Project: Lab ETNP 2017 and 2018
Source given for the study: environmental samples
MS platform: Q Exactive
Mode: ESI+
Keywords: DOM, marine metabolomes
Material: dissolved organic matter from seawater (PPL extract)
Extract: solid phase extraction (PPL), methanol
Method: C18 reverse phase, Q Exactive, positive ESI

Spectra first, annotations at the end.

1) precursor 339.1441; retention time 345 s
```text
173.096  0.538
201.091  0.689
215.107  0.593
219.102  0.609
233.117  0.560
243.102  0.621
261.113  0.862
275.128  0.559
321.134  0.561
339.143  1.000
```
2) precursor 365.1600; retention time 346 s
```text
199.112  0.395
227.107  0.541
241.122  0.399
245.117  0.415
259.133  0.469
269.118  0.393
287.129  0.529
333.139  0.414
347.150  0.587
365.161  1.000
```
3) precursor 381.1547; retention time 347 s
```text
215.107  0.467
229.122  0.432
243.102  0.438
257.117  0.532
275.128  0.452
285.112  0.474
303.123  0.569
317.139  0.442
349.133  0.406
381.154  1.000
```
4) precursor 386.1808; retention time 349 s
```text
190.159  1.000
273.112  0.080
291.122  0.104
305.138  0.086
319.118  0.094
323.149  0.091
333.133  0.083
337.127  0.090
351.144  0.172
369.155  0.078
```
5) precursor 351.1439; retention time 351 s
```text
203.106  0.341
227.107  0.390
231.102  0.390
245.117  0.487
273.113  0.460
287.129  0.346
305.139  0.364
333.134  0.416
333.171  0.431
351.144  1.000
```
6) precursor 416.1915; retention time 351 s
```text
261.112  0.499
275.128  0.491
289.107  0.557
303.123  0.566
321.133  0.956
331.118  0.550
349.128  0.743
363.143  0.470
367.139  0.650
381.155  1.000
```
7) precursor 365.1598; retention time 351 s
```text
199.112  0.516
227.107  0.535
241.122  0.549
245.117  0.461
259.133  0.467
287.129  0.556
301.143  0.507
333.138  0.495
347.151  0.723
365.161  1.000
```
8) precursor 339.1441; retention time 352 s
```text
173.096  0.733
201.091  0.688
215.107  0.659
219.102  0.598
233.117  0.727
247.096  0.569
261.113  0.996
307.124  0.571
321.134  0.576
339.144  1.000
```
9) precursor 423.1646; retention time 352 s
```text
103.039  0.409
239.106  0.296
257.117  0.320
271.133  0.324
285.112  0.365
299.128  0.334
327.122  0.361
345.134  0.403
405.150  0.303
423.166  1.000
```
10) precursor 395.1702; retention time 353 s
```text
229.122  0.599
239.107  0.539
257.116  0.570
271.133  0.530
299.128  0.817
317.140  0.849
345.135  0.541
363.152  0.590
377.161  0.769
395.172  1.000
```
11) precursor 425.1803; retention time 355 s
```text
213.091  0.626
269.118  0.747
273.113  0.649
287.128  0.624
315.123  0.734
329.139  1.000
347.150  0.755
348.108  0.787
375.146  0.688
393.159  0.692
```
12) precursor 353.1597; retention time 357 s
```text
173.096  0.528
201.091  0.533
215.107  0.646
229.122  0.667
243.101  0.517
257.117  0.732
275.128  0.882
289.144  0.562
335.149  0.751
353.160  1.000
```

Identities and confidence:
1 (339.1441): Ion formula C17H23O7+; adduct and structure open.
Peak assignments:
m/z 173.096 C12H13O+
m/z 201.091 C13H13O2+
m/z 215.107 C14H15O2+
m/z 219.102 C13H15O3+
m/z 233.117 C14H17O3+
m/z 243.102 C15H15O3+
m/z 261.113 C15H17O4+
m/z 275.128 C16H19O4+
m/z 321.134 C17H21O6+
m/z 339.143 C17H23O7+ (precursor)
2 (365.1600): Ion formula C19H25O7+; adduct and structure open.
Peak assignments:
m/z 199.112 C14H15O+
m/z 227.107 C15H15O2+
m/z 241.122 C16H17O2+
m/z 245.117 C15H17O3+
m/z 259.133 C16H19O3+
m/z 269.118 C17H17O3+
m/z 287.129 C17H19O4+
m/z 347.150 C19H23O6+
m/z 365.161 C19H25O7+ (precursor)
3 (381.1547): Ion formula C19H25O8+; adduct and structure open.
Peak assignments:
m/z 215.107 C14H15O2+
m/z 229.122 C15H17O2+
m/z 243.102 C15H15O3+
m/z 257.117 C16H17O3+
m/z 275.128 C16H19O4+
m/z 285.112 C17H17O4+
m/z 303.123 C17H19O5+
m/z 317.139 C18H21O5+
m/z 381.154 C19H25O8+ (precursor)
4 (386.1808): Ion formula C18H28NO8+; adduct and structure open.
Peak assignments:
m/z 190.159 C13H20N+
m/z 273.112 C16H17O4+
m/z 291.122 C16H19O5+
m/z 305.138 C17H21O5+
m/z 319.118 C17H19O6+
m/z 323.149 C17H23O6+
m/z 333.133 C18H21O6+
m/z 337.127 C17H21O7+
m/z 351.144 C18H23O7+
m/z 369.155 C18H25O8+
5 (351.1439): Ion formula C18H23O7+; adduct and structure open.
Peak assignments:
m/z 203.106 C13H15O2+
m/z 227.107 C15H15O2+
m/z 231.102 C14H15O3+
m/z 245.117 C15H17O3+
m/z 273.113 C16H17O4+
m/z 287.129 C17H19O4+
m/z 305.139 C17H21O5+
m/z 333.134 C18H21O6+
m/z 351.144 C18H23O7+ (precursor)
6 (416.1915): C19H30NO9+; most likely C19H26O9 as [M+NH4]+. No structure assigned.
Peak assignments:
m/z 275.128 C16H19O4+
m/z 289.107 C16H17O5+
m/z 303.123 C17H19O5+
m/z 321.133 C17H21O6+
m/z 331.118 C18H19O6+
m/z 349.128 C18H21O7+
m/z 363.143 C19H23O7+
m/z 367.139 C18H23O8+
m/z 381.155 C19H25O8+
7 (365.1598): C19H25O7+; most likely C19H24O7 as [M+H]+. No structure assigned.
Peak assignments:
m/z 199.112 C14H15O+
m/z 227.107 C15H15O2+
m/z 241.122 C16H17O2+
m/z 245.117 C15H17O3+
m/z 259.133 C16H19O3+
m/z 287.129 C17H19O4+
m/z 301.143 C18H21O4+
m/z 347.151 C19H23O6+
m/z 365.161 C19H25O7+ (precursor)
8 (339.1441): Ion formula C17H23O7+; adduct and structure open.
Peak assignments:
m/z 173.096 C12H13O+
m/z 201.091 C13H13O2+
m/z 215.107 C14H15O2+
m/z 219.102 C13H15O3+
m/z 233.117 C14H17O3+
m/z 247.096 C14H15O4+
m/z 261.113 C15H17O4+
m/z 321.134 C17H21O6+
m/z 339.144 C17H23O7+ (precursor)
9 (423.1646): Ion formula C21H27O9+; adduct and structure open.
Peak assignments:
m/z 103.039 C4H7O3+
m/z 239.106 C16H15O2+
m/z 257.117 C16H17O3+
m/z 271.133 C17H19O3+
m/z 285.112 C17H17O4+
m/z 299.128 C18H19O4+
m/z 327.122 C19H19O5+
m/z 345.134 C19H21O6+
m/z 423.166 C21H27O9+ (precursor)
10 (395.1702): C20H27O8+; most likely C20H26O8 as [M+H]+. No structure assigned.
Peak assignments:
m/z 229.122 C15H17O2+
m/z 271.133 C17H19O3+
m/z 299.128 C18H19O4+
m/z 317.140 C18H21O5+
m/z 345.135 C19H21O6+
m/z 377.161 C20H25O7+
m/z 395.172 C20H27O8+ (precursor)
11 (425.1803): Ion formula C21H29O9+; adduct and structure open.
Peak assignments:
m/z 213.091 C14H13O2+
m/z 273.113 C16H17O4+
m/z 287.128 C17H19O4+
m/z 315.123 C18H19O5+
m/z 329.139 C19H21O5+
m/z 347.150 C19H23O6+
12 (353.1597): C18H25O7+; most likely C18H24O7 as [M+H]+. No structure assigned.
Peak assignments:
m/z 173.096 C12H13O+
m/z 201.091 C13H13O2+
m/z 215.107 C14H15O2+
m/z 229.122 C15H17O2+
m/z 243.101 C15H15O3+
m/z 257.117 C16H17O3+
m/z 275.128 C16H19O4+
m/z 289.144 C17H21O4+
m/z 335.149 C18H23O6+
m/z 353.160 C18H25O7+ (precursor)
